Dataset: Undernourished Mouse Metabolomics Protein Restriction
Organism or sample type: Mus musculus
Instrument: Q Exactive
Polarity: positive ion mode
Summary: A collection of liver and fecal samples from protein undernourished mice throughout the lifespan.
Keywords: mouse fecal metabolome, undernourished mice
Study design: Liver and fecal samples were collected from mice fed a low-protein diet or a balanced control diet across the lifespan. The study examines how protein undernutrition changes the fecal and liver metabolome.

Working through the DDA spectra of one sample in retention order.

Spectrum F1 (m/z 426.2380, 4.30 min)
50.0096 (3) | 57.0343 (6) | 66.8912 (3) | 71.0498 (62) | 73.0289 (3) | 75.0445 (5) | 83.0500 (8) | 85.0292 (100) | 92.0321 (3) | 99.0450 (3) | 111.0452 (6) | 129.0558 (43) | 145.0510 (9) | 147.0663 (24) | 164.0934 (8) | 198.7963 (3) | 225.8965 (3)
Ion C18H36NO10+, likely [M+NH4]+ of C18H32O10; structure open. Class: Fatty Acyls. (p = 0.99).
Chance of each structure for C18H32O10 [M+NH4]+: CCC=CCCOC1OC(COC2OC(C)C(O)C(O)C2O)C(O)C(O)C1O 17%; other 83%

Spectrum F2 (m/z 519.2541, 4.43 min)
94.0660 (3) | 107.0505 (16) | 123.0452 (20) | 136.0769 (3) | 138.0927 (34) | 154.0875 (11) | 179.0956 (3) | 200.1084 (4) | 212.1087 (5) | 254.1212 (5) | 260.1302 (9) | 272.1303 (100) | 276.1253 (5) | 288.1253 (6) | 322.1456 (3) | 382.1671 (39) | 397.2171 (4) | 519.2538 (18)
Unassigned.

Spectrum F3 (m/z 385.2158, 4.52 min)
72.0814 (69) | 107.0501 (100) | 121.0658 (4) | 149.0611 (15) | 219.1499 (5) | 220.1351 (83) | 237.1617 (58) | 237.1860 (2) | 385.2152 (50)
Fragment formulas: 220.1351 C13H18NO2+, 107.0501 C7H7O+, 72.0814 C4H10N+. Ion formula C22H29N2O4+; adduct and structure open. (p = 0.92)

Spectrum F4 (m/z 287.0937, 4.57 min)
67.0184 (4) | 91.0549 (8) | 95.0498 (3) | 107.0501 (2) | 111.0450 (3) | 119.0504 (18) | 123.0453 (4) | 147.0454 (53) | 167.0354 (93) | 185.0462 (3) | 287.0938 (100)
Main product ions: 167.0354 C8H7O4+, 147.0454 C9H7O2+. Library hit: Sakuranetin; C16H14O5; [M+H]+; COc1cc(O)c2c(c1)OC(c1ccc(O)cc1)CC2=O.

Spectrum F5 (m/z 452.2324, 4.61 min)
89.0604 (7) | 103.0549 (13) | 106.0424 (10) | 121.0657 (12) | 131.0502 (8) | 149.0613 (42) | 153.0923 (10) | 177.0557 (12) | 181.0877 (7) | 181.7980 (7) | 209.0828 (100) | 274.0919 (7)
Main product ions: 209.0828 C11H13O4+, 149.0613 C9H9O2+, 121.0657 C8H9O+, 103.0549 C8H7+. Ion C23H34NO8+, likely [M+NH4]+ of C23H30O8; structure open. (p = 0.96).
Chance of each structure for C23H30O8 [M+NH4]+: Myristicanol A, COc1cc(C(O)C(C)Oc2c(OC)cc(C=CCO)cc2OC)cc(OC)c1OC 15%; COc1cc(C(OC)C(C)Oc2c(OC)cc(C=CCO)cc2OC)cc(OC)c1O (in silico) 8%; other 77%

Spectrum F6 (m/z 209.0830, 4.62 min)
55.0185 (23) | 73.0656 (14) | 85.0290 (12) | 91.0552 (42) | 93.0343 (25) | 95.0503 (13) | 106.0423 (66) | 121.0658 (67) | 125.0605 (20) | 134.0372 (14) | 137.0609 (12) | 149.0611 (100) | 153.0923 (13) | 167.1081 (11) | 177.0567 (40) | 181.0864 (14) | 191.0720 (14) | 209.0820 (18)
Peaks explained: 177.0567 C10H9O3+, 149.0611 C9H9O2+, 121.0658 C8H9O+, 91.0552 C7H7+. Ion formula C11H13O4+; adduct and structure open. (p = 1.00)

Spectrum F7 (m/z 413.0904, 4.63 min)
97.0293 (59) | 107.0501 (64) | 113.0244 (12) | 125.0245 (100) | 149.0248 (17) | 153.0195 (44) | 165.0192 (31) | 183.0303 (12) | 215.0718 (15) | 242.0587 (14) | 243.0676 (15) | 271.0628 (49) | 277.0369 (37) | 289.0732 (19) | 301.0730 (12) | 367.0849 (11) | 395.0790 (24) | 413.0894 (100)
Ion C21H17O9+, likely [M+H]+ of C21H16O9; structure open. (p = 0.95)

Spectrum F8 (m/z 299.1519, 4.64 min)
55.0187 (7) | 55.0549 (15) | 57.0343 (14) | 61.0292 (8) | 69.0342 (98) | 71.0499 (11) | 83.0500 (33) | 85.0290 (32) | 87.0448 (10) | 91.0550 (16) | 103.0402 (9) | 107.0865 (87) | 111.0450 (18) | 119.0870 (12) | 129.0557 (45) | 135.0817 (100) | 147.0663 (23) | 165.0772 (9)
Ion C15H23O6+, likely [M+H]+ of C15H22O6; structure open. (p = 0.93).
Chance of each structure for C15H22O6 [M+H]+: Cc1ccc(C2OC(CO)C(O)C(C(O)CO)O2)cc1C 11%; other 89%

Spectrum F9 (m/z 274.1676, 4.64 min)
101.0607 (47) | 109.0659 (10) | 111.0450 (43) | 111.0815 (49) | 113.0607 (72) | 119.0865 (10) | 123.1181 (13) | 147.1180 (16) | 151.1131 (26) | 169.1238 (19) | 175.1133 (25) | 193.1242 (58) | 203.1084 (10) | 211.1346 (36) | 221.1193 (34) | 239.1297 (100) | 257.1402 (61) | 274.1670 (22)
Ion C13H24NO5+, likely [M+NH4]+ of C13H20O5; structure open. (p = 0.99).
Chance of each structure for C13H20O5 [M+NH4]+: CC1CC(C)(C2OC(=O)C(C)C(O)C2C)OC1=O 37%; CC(=O)C1(C)CC2(O)CC(C)(C(C)=O)OC2(C)O1 8%; other 55%

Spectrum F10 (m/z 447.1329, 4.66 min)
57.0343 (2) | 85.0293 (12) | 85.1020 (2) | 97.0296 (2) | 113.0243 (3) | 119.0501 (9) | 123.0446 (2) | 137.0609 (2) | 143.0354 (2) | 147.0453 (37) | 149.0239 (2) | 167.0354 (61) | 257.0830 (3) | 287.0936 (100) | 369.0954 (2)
Ion C22H23O10+, likely [M+H]+ of C22H22O10; structure open. (p = 0.99)

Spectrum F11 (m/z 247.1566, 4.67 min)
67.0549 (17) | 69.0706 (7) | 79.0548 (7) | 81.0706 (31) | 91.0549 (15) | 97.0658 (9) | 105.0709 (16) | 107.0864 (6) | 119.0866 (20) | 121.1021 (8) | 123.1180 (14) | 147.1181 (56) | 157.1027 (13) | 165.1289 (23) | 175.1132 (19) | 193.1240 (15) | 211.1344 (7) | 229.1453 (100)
Peaks explained: 229.1453 C12H21O4+, 175.1132 C12H15O+, 165.1289 C11H17O+, 147.1181 C11H15+, 119.0866 C9H11+, 81.0706 C6H9+. Ion C12H23O5+, likely [M+H]+ of C12H22O5; structure open. (p = 0.99).
Chance of each structure for C12H22O5 [M+H]+: 3-hydroxydodecanedioic acid, O=C(O)CCCCCCCCC(O)CC(=O)O 30%; 6-hydroxydodecanedioic acid, O=C(O)CCCCCC(O)CCCCC(=O)O 8%; 5-hydroxydodecanedioic acid, O=C(O)CCCCCCC(O)CCCC(=O)O 5%; other 57%

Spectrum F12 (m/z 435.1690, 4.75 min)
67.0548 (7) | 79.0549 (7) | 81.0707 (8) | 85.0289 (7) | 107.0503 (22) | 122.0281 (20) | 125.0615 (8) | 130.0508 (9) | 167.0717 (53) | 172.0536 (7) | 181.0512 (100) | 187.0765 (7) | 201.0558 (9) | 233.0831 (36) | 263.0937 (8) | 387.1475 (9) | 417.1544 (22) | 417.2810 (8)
Ion C22H27O9+, likely [M+H]+ of C22H26O9; structure open. (p = 0.96).
Chance of each structure for C22H26O9 [M+H]+: Ciwujiatone, COc1cc(C(=O)C2COC(c3cc(OC)c(O)c(OC)c3)C2CO)cc(OC)c1O 45%; other 55%

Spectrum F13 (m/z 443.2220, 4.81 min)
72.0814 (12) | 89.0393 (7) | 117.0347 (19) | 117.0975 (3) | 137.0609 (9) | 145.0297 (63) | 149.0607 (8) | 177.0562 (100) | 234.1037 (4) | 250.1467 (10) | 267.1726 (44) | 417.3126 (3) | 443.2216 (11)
Ion formula C24H31N2O6+; adduct and structure open. (p = 0.95)

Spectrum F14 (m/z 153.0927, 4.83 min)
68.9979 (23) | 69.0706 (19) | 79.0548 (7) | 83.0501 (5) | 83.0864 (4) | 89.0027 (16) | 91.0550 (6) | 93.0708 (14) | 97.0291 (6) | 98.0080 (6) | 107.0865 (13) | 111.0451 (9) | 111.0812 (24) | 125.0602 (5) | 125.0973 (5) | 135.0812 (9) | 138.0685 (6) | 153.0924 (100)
Ion formula C9H13O2+; adduct and structure open. (p = 1.00)

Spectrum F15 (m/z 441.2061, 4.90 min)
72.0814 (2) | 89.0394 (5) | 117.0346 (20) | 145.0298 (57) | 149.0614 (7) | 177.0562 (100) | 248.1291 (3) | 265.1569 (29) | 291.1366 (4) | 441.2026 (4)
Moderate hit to Diferuloyl putrescine, COc1cc(C=CC(=O)NCCCCNC(=O)C=Cc2ccc(O)c(OC)c2)ccc1O; C24H28N2O6 as [M+H]+. The formula is firmer than the structure.

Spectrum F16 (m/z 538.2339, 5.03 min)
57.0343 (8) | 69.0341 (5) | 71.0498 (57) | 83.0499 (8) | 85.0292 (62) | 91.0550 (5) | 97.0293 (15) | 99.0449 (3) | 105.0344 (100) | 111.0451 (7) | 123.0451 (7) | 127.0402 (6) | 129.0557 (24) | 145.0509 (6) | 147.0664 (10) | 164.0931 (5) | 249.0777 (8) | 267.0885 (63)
Fragments: 267.0885 C13H15O6+, 105.0344 C7H5O+, 85.0292 C4H5O2+, 71.0498 C4H7O+. Ion C26H36NO11+, likely [M+NH4]+ of C26H32O11; structure open. (p = 1.00)

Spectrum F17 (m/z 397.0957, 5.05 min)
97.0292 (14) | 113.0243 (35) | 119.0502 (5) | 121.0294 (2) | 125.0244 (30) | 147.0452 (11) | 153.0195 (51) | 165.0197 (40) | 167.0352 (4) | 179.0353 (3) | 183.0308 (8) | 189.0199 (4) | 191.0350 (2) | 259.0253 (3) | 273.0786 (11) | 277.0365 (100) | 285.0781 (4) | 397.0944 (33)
Ion C21H17O8+, likely [M+H]+ of C21H16O8; structure open. (p = 0.97)

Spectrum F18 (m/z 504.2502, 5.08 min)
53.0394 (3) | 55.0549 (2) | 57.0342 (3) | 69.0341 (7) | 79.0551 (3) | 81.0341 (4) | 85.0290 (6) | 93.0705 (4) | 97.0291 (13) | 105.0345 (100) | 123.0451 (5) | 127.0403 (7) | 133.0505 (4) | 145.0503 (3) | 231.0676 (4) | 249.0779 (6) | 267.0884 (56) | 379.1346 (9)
Unknown.

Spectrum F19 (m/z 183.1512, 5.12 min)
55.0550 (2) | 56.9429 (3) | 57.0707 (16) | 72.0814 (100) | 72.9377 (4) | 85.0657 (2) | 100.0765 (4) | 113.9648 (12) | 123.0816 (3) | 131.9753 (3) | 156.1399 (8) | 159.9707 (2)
Fragment formulas: 156.1399 C9H18NO+, 72.0814 C4H10N+, 57.0707 C4H9+. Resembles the [M+NH4]+ spectrum of 2,8-dimethyl-1-oxa-8-azaspiro[4.5]decan-3-one (CC1OC2(CCN(C)CC2)CC1=O, m/z 201.1598); the precursor differs by -H2O. 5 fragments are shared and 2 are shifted. Ion formula C10H19N2O+. Treat the relationship as a lead only.

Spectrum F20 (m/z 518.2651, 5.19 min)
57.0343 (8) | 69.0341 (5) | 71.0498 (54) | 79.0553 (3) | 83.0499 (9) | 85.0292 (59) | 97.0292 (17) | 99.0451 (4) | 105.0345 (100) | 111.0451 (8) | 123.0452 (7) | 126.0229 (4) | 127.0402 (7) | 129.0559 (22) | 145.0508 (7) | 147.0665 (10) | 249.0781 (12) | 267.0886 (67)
Ion C24H40NO11+, likely [M+NH4]+ of C24H36O11; structure open. (p = 0.92)

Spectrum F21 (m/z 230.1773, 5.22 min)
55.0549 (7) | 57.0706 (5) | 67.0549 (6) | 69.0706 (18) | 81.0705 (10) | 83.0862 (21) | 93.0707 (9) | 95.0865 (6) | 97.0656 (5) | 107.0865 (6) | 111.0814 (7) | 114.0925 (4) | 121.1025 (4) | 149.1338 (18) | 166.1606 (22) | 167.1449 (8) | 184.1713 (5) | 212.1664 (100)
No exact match. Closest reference: Dodecanedioic acid, O=C(O)CCCCCCCCCCC(=O)O ([M+H]+ 231.1591), shifted by -0.9840 (+HN -O). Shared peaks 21, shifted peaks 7. So [M+H]+ of C12H23NO3. The formula is firmer than the structure.

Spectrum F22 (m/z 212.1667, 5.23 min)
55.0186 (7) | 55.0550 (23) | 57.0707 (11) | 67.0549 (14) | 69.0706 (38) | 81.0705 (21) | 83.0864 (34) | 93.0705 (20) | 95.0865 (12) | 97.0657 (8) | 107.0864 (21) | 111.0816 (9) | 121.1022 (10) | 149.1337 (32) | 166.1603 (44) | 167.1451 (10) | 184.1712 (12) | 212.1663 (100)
Main product ions: 166.1603 C11H20N+, 69.0706 C5H9+. Ion formula C12H22NO2+; adduct and structure open. (p = 1.00).
Chance of each structure: azacyclotridecane-2,13-dione, O=C1CCCCCCCCCCC(=O)N1 as [M+H]+ 16%; 12-amino-12-oxododecanoic acid, NC(=O)CCCCCCCCCCC(=O)O as [M+H-H2O]+ (in silico) 9%; other 75%

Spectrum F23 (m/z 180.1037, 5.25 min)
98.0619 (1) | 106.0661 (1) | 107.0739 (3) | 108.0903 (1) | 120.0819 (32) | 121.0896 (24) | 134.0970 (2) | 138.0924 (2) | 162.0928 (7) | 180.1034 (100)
Ion formula C10H14NO2+; adduct and structure open. Class: Pyridines and derivatives. (p = 1.00)

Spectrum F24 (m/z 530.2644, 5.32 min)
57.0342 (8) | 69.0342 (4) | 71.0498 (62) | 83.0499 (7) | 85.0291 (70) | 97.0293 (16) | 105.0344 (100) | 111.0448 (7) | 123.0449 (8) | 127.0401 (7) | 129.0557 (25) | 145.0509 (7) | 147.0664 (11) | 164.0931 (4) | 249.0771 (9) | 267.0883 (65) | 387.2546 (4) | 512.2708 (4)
Ion C25H40NO11+, likely [M+NH4]+ of C25H36O11; structure open. (p = 0.99)

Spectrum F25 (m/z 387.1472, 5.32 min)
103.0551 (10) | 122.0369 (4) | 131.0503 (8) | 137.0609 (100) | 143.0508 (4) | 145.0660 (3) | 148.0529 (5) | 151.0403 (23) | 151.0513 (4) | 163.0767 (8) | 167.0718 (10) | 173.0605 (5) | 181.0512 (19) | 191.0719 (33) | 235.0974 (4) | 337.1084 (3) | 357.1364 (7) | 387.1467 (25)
Main product ions: 191.0719 C11H11O3+, 181.0512 C9H9O4+, 151.0403 C8H7O3+, 137.0609 C8H9O2+. Ion formula C21H23O7+; adduct and structure open. (p = 1.00)

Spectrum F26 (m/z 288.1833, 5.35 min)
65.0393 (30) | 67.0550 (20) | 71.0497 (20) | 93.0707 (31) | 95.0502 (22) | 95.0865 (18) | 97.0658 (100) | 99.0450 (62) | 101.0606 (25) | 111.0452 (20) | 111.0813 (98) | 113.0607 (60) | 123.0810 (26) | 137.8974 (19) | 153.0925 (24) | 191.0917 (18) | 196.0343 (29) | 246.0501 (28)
Peaks explained: 113.0607 C6H9O2+, 111.0813 C7H11O+, 99.0450 C5H7O2+, 97.0658 C6H9O+. Ion formula C14H26NO5+; adduct and structure open. (p = 0.97)

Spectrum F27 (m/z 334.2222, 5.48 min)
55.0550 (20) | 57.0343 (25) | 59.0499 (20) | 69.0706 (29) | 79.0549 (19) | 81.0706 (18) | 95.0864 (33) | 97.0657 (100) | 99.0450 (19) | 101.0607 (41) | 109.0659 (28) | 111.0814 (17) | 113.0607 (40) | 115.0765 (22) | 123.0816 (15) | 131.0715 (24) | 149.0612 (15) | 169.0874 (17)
Peaks explained: 101.0607 C5H9O2+, 97.0657 C6H9O+. Ion C16H32NO6+, likely [M+NH4]+ of C16H28O6; structure open. (p = 0.95)

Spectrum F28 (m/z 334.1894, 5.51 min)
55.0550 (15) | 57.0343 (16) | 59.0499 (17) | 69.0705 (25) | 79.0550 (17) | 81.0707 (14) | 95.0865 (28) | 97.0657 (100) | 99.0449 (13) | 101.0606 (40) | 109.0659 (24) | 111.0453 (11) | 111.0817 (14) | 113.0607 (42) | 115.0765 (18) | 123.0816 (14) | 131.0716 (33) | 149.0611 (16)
Ion C15H28NO7+, likely [M+NH4]+ of C15H24O7; structure open. (p = 0.91).
Chance of each structure for C15H24O7 [M+NH4]+: CC1(C)OCC(C2OC(C)(C)OC2C2OC(C)(C)OC2=O)O1 11%; other 89%

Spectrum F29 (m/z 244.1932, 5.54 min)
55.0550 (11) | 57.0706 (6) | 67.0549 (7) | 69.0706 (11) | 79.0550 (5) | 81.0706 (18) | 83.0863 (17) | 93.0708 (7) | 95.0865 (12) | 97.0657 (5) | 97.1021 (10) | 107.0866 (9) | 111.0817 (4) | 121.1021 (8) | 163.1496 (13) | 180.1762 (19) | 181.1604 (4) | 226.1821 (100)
Ion formula C13H26NO3+; adduct and structure open. Another ion of the same compound would help confirm this. (p = 0.98)
